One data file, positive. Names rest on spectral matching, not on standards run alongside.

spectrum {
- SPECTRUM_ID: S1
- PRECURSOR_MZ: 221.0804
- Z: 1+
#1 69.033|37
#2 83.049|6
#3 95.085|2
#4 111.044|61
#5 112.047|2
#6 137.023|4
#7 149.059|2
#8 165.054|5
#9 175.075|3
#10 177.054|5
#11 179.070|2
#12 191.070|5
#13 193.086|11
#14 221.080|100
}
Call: Composition C12H13O4+; not identified further. Estimated probability 0.99. RT = 0.0 min.
Peak formulas, by exact mass: 221.080 C12H13O4+ (precursor); 193.086 C11H13O3+ loss of CO; 191.070 C11H11O3+ loss of CH2O; 177.054 C10H9O3+ loss of C2H4O; 175.075 C11H11O2+ loss of CH2O2; 165.054 C9H9O3+ loss of C3H4O; 137.023 C7H5O3+ loss of C5H8O; 111.044 C6H7O2+ loss of C6H6O2; 83.049 C5H7O+ loss of C7H6O3; 69.033 C4H5O+ loss of C8H8O3

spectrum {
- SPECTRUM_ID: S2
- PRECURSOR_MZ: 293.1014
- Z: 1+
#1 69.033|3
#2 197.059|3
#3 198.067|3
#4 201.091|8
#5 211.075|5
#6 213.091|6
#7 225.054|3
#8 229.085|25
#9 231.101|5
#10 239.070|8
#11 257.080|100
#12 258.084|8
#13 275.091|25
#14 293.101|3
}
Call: Neutral formula C15H16O6 ([M+H]+); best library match Altenuene, SMILES COc1cc(O)c2c(c1)C1=CC(O)C(O)CC1(C)OC2=O. Belongs to Benzopyrans. RT = 0.0 min.
Peak formulas, by exact mass: 293.101 C15H17O6+ (precursor); 275.091 C15H15O5+ loss of H2O; 257.080 C15H13O4+ loss of 2 H2O; 239.070 C15H11O3+ loss of 3 H2O; 231.101 C14H15O3+ loss of CH2O3; 229.085 C14H13O3+ loss of CH2O2 + H2O; 225.054 C14H9O3+ loss of CH8O3; 213.091 C14H13O2+ loss of CH4O4; 211.075 C14H11O2+ loss of CH6O4; 201.091 C13H13O2+ loss of C2H4O4; 197.059 C13H9O2+ loss of C2H8O4; 69.033 C4H5O+

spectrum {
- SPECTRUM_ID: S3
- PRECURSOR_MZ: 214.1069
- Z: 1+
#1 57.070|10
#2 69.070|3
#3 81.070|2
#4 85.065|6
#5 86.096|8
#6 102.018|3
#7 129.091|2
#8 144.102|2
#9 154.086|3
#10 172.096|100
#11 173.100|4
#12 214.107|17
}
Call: Composition C10H16NO4+; not identified further. Estimated probability 1.00. RT = 0.1 min.
Peak formulas, by exact mass: 214.107 C10H16NO4+ (precursor); 172.096 C8H14NO3+ loss of C2H2O; 86.096 C5H12N+ loss of C5H4O4; 85.065 C5H9O+ loss of C5H7NO3; 57.070 C4H9+ loss of C6H7NO4

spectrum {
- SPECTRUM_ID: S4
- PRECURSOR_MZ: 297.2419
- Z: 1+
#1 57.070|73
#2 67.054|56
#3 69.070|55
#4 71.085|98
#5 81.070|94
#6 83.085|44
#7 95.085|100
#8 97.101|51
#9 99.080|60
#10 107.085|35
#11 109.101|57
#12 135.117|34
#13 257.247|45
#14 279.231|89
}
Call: Composition C18H33O3+; not identified further. Estimated probability 1.00. RT = 0.1 min.
Peak formulas, by exact mass: 279.231 C18H31O2+ loss of H2O; 135.117 C10H15+ loss of C8H18O3; 109.101 C8H13+ loss of C10H20O3; 107.085 C8H11+ loss of C10H22O3; 99.080 C6H11O+ loss of C12H22O2; 97.101 C7H13+; 95.085 C7H11+; 83.085 C6H11+; 81.070 C6H9+; 71.085 C5H11+; 69.070 C5H9+; 67.054 C5H7+; 57.070 C4H9+

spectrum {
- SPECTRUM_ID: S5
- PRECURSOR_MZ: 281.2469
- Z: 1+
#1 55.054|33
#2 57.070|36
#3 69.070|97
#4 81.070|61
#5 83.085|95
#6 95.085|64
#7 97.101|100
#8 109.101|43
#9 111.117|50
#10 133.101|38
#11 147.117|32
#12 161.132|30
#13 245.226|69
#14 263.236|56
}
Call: Composition C18H33O2+; not identified further. Likely class: Fatty Acyls. Estimated probability 1.00. RT = 0.2 min.
Peak formulas, by exact mass: 263.236 C18H31O+ loss of H2O; 245.226 C18H29+ loss of 2 H2O; 147.117 C11H15+ loss of C7H18O2; 133.101 C10H13+ loss of C8H20O2; 111.117 C8H15+ loss of C10H18O2; 109.101 C8H13+ loss of C10H20O2; 97.101 C7H13+ loss of C11H20O2; 95.085 C7H11+ loss of C11H22O2; 83.085 C6H11+ loss of C12H22O2; 81.070 C6H9+; 69.070 C5H9+; 57.070 C4H9+; 55.054 C4H7+

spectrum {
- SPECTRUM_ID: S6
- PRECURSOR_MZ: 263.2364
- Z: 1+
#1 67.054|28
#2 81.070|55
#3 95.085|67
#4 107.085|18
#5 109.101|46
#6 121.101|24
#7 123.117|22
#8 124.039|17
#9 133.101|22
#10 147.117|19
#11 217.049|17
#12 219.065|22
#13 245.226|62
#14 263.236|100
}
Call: Composition C18H31O+; not identified further. Estimated probability 1.00. RT = 0.2 min.
Peak formulas, by exact mass: 263.236 C18H31O+ (precursor); 245.226 C18H29+ loss of H2O; 147.117 C11H15+ loss of C7H16O; 133.101 C10H13+ loss of C8H18O; 123.117 C9H15+ loss of C9H16O; 121.101 C9H13+ loss of C9H18O; 109.101 C8H13+ loss of C10H18O; 107.085 C8H11+ loss of C10H20O; 95.085 C7H11+ loss of C11H20O; 81.070 C6H9+ loss of C12H22O; 67.054 C5H7+ loss of C13H24O

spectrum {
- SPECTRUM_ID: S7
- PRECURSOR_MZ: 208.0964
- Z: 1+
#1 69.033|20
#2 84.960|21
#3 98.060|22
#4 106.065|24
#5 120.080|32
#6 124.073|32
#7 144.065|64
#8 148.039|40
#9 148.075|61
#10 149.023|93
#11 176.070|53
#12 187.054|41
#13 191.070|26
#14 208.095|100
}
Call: Composition C11H14NO3+; not identified further. Estimated probability 1.00. RT = 0.2 min.
Peak formulas, by exact mass: 208.095 C11H14NO3+ (precursor); 191.070 C11H11O3+ loss of NH3; 176.070 C10H10NO2+ loss of CH4O; 149.023 C8H5O3+ loss of C3H9N; 148.075 C9H10NO+ loss of C2H4O2; 148.039 C8H6NO2+ loss of C3H8O; 144.065 C6H10NO3+ loss of C5H4; 120.080 C8H10N+ loss of C3H4O3; 106.065 C7H8N+ loss of C4H6O3; 98.060 C5H8NO+ loss of C6H6O2; 69.033 C4H5O+ loss of C7H9NO2

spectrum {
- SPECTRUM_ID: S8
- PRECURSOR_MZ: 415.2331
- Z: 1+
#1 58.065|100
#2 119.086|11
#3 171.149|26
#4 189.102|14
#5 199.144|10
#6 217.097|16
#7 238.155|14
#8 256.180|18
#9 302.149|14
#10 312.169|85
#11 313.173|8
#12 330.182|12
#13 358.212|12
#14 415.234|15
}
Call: [M+H]+ of C22H30N4O4. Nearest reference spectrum Tentoxin, CC(C)CC1NC(=O)C(C)N(C)C(=O)CNC(=O)C(=Cc2ccccc2)N(C)C1=O; the fit is partial, so an isomer is as likely. Class: Organic acids and derivatives / Carboxylic acids and derivatives. RT = 0.3 min.
Peak formulas, by exact mass: 415.234 C22H31N4O4+ (precursor); 358.212 C20H28N3O3+ loss of C2H3NO; 312.169 C18H22N3O2+ loss of C4H9NO2; 256.180 C16H22N3+ loss of C6H9NO4; 238.155 C12H20N3O2+ loss of C10H11NO2; 217.097 C12H13N2O2+ loss of C10H18N2O2; 199.144 C10H19N2O2+; 189.102 C11H13N2O+; 171.149 C9H19N2O+; 58.065 C3H8N+

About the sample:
Sample origin: Alternaria
Acquired on: Q Exactive
Sample: time: 3 weeks; extract: ethyl acetate; method: C18 reverse phase, positive ESI, Q Exactive; material: fungal culture extract
Dataset: Chemical and Genetic Fungal Diversity
